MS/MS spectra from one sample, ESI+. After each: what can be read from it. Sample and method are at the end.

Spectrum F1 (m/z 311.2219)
strong (>30%): 81.0701 [C6H9+] 83.0857 [C6H11+] 93.0700 [C7H9+] 95.0856 [C7H11+] 97.0649 [C6H9O+] 107.0856 [C8H11+] 109.1013 [C8H13+] 121.1013 [C9H13+] 123.1169 [C9H15+] 133.1012 [C10H13+] 135.1169 [C10H15+] 149.1327 [C11H17+] 261.1844 [C17H25O2+ (loss of CH6O2)] 279.1952 [C17H27O3+ (loss of CH4O)] 279.2312 293.2475 297.2065 [C17H29O4+ (loss of CH2)]
medium (5-30%): 97.1013 [C7H13+] 119.0856 [C9H11+] 137.0962 [C9H13O+] 137.1326 [C10H17+] 145.1011 [C11H13+] 147.1170 [C11H15+] 163.1483 [C12H19+] 233.1906 [C16H25O+ (loss of C2H6O3)] 251.1432 251.2008 [C16H27O2+ (loss of C2H4O2)] 275.2364
ID: Ion formula C18H31O4+; adduct and structure open. Retention 633 s.

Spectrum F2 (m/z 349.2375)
strong (>30%): 233.1539 [C15H21O2+] 261.1852 [C17H25O2+ (loss of C4H8O2)]
medium (5-30%): 85.0650 [C5H9O+] 95.0856 [C7H11+] 109.0649 [C7H9O+] 163.0756 [C10H11O2+] 317.2114 [C20H29O3+ (loss of CH4O)] 349.2372 [C21H33O4+ (precursor)]
weak (<5%): 81.0701 [C6H9+] 83.0858 93.0700 107.0857 109.1013 [C8H13+] 119.0858 121.1013 123.0805 123.1171 133.1012 135.0803 135.1171 [C10H15+] 137.0962 145.1012 149.0601 149.0960 165.0911 191.1067 289.2170 293.2115
ID: Ion formula C21H33O4+; adduct and structure open. Retention 663 s.

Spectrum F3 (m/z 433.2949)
strong (>30%): 143.0704 [C7H11O3+]
medium (5-30%): 79.0545 [C6H7+] 81.0700 [C6H9+] 83.0493 [C5H7O+] 85.0650 [C5H9O+] 93.0701 [C7H9+] 95.0857 [C7H11+] 97.0649 [C6H9O+] 105.0701 [C8H9+] 107.0857 [C8H11+] 109.1013 [C8H13+] 111.0807 [C7H11O+] 119.0857 [C9H11+] 121.1011 [C9H13+] 123.1169 [C9H15+] 125.0600 [C7H9O2+] 133.1010 [C10H13+] 135.0809 [C9H11O+] 135.1168 [C10H15+] 137.0964 [C9H13O+] 145.1013 [C11H13+] 147.1172 [C11H15+] 159.1172 [C12H15+] 171.1170 [C13H15+] 173.1327 [C13H17+] 175.1481 [C13H19+] 199.1485 [C15H19+] 433.2927 [C26H41O5+ (precursor)]
ID: Ion formula C26H41O5+; adduct and structure open. Retention 662 s.

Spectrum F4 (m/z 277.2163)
strong (>30%): 203.1434 [C14H19O+ (loss of C4H10O)] 249.2216 [C17H29O+ (loss of CO)] 277.2163 [C18H29O2+ (precursor)]
medium (5-30%): 81.0701 [C6H9+] 93.0700 [C7H9+] 95.0857 [C7H11+] 105.0700 [C8H9+] 107.0857 [C8H11+] 109.1013 [C8H13+] 119.0857 [C9H11+] 121.1013 [C9H13+] 123.0805 [C8H11O+] 123.1169 [C9H15+] 133.1013 [C10H13+] 135.1169 [C10H15+] 147.1170 [C11H15+] 149.1326 [C11H17+] 161.0964 [C11H13O+] 161.1327 [C12H17+] 165.1275 [C11H17O+] 179.1432 [C12H19O+ (loss of C6H10O)] 193.1588 [C13H21O+ (loss of C5H8O)] 217.1590 [C15H21O+ (loss of C3H8O)] 221.1175 231.2110 [C17H27+ (loss of CH2O2)] 241.1956 [C18H25+ (loss of 2 H2O)] 245.1540 259.2057 [C18H27O+ (loss of H2O)]
ID: Ion formula C18H29O2+; adduct and structure open. May be an in-source fragment. Retention 649 s.

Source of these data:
Mass spectrometer: Q Exactive
Sample metadata: run type: standard; material: DOM standard
Data set: Moorea2021 Diel PearlJam Recharge
